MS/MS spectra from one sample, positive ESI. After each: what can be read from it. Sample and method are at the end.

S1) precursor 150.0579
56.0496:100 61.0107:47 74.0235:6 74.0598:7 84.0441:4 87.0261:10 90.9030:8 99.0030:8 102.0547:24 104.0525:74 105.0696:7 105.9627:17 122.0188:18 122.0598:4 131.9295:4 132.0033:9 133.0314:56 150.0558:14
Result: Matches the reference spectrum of Methionine. Formula C5H11NO2S, ion [M+H]+, structure O=C(O)C(N)CCSC. Observed at 53 s.
Peaks: 56.0496 C3H6N+ loss of C2H6O2S | 61.0107 C2H5S+ loss of C3H7NO2 | 74.0235 C2H4NO2+ loss of C3H8S | 74.0598 C3H8NO+ loss of C2H4OS | 84.0441 C4H6NO+ loss of CH6OS | 87.0261 C4H7S+ loss of CH5NO2 | 102.0547 C4H8NO2+ loss of CH4S | 104.0525 C4H10NS+ loss of CH2O2 | 133.0314 C5H9O2S+ loss of NH3

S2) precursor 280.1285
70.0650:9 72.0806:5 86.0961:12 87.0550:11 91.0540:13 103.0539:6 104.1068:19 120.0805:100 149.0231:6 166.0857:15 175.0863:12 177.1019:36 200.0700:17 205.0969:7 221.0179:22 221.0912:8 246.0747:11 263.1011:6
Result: [M+H]+ of C13H17N3O4. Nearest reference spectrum asparaginyl-phenylalanine, OC(=O)C(Cc1ccccc1)NC(=O)C(N)CC(N)=O; the fit is partial, so an isomer is as likely. Observed at 56 s.
Peaks: 70.0650 C4H8N+ | 72.0806 C4H10N+ | 86.0961 C5H12N+ | 87.0550 C3H7N2O+ | 91.0540 C7H7+ | 103.0539 C8H7+ | 120.0805 C8H10N+ | 149.0231 C8H5O3+ | 166.0857 C9H12NO2+ | 175.0863 C10H11N2O+ | 177.1019 C10H13N2O+ | 200.0700 C12H10NO2+ loss of CH8N2O2 | 221.0912 C11H13N2O3+ loss of C2H5NO | 263.1011 C13H15N2O4+ loss of NH3

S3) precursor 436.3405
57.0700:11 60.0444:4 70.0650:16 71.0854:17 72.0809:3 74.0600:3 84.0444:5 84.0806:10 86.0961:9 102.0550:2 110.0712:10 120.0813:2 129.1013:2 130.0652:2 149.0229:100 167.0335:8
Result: Ion C26H46NO4+, likely [M+NH4]+ of C26H42O4; structure open. (p = 0.99). Observed at 57 s.
Peaks: 57.0700 C4H9+ | 71.0854 C5H11+ | 149.0229 C8H5O3+ | 167.0335 C8H7O4+

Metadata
Sample origin: Mus musculus
Instrument: Q Exactive
Study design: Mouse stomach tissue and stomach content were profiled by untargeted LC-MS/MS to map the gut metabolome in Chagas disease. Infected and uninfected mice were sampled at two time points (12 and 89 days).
This injection: stomach position: middle; health: Chagas disease (infected); material: stomach tissue; method: C8 reverse phase, positive ESI, Q Exactive Plus, ddMS2; time: 12 days
Data set: Mice GIMap Stomach Positive
